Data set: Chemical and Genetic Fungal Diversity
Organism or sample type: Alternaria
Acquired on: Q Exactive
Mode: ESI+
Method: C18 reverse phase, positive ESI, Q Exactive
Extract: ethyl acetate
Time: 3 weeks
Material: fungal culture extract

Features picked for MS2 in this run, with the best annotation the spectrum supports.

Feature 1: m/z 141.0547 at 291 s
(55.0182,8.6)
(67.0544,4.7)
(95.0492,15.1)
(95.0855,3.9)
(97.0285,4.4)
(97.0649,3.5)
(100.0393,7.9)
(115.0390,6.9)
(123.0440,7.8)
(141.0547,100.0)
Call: Likely formula C7H8O3 ([M+H]+, ion C7H9O3+). Estimated probability 0.92.

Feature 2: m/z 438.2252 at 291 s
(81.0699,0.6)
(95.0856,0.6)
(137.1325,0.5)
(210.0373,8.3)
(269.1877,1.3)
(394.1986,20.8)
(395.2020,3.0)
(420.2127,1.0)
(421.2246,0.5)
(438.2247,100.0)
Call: Likely formula C24H33NO5 ([M+Na]+, ion C24H33NNaO5+). Estimated probability 0.96.

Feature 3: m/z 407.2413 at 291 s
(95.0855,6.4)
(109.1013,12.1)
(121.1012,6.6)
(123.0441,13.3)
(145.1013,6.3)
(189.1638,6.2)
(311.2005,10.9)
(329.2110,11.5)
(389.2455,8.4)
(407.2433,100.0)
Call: Main product ions: 329.2110 C21H29O3+, 311.2005 C21H27O2+, 145.1013 C11H13+, 123.0441 C7H7O2+, 109.1013 C8H13+, 95.0855 C7H11+. Likely formula C23H34O6 ([M+H]+, ion C23H35O6+). Estimated probability 0.91.

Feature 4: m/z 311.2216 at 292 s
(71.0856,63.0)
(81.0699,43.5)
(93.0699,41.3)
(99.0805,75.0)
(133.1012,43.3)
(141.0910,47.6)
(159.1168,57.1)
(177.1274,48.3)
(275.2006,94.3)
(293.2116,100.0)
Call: Composition C18H31O4+; not identified further. Estimated probability 1.00.

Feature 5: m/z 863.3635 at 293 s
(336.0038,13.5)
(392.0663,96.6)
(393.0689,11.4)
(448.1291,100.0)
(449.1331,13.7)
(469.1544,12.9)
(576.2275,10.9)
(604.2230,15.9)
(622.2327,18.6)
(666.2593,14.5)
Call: No confident match or formula.

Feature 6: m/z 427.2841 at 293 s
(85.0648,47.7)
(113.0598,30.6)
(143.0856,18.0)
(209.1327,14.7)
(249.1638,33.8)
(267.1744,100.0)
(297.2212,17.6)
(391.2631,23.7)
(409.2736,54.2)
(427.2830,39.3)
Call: Composition C27H39O4+; not identified further. Class: Steroids and steroid derivatives. Estimated probability 0.99.

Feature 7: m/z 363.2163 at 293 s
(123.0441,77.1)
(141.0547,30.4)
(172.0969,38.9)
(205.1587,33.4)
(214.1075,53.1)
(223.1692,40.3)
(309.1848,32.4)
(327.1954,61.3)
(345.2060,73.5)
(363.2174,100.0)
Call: Composition C21H31O5+; not identified further. Estimated probability 1.00.

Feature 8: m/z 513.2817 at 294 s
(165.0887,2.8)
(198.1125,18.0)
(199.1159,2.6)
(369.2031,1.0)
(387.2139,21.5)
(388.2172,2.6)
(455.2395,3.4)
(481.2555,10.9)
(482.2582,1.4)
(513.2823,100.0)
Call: Likely formula C28H42O7 ([M+Na]+, ion C28H42NaO7+). Estimated probability 0.95.

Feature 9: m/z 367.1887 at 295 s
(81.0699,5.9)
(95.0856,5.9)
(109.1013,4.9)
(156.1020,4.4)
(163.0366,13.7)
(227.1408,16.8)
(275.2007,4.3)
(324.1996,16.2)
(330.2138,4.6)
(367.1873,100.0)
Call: Fragments: 227.1408 C14H20NaO+, 163.0366 C7H8NaO3+, 95.0856 C7H11+, 81.0699 C6H9+. Likely formula C21H28O4 ([M+Na]+, ion C21H28NaO4+). Estimated probability 0.96.
Candidates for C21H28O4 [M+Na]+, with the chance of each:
  CC1CC2=C(CC3C(C)(CCC4C(C)(C)C=CC(=O)C43C)O2)C(=O)O1 (0.04)
  CC1CC(=O)C2=C(O1)OC1(C)CCC3C(C)(C)C=CC(=O)C3(C)C1C2 (0.04)
  CC(C=O)=CCCC(C)C1=CCC2(C)OC3=C(CC12)C(=O)CCC3O (0.03)
  not listed (0.89)

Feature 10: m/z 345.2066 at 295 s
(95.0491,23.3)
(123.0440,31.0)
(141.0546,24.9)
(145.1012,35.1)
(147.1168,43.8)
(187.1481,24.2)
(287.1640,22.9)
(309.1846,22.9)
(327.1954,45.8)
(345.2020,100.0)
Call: No confident match or formula.

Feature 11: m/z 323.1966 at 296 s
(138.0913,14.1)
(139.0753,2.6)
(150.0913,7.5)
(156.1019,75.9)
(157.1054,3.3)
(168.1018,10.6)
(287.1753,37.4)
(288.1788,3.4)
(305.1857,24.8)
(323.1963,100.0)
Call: Ion formula probably C17H27N2O4+. Estimated probability 0.82.

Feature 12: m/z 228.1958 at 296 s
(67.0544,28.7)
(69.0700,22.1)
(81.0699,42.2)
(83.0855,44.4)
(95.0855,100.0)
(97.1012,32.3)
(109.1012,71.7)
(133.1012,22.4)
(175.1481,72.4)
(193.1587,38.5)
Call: Composition C13H26NO2+; not identified further. Class: Fatty Acyls. Estimated probability 1.00.
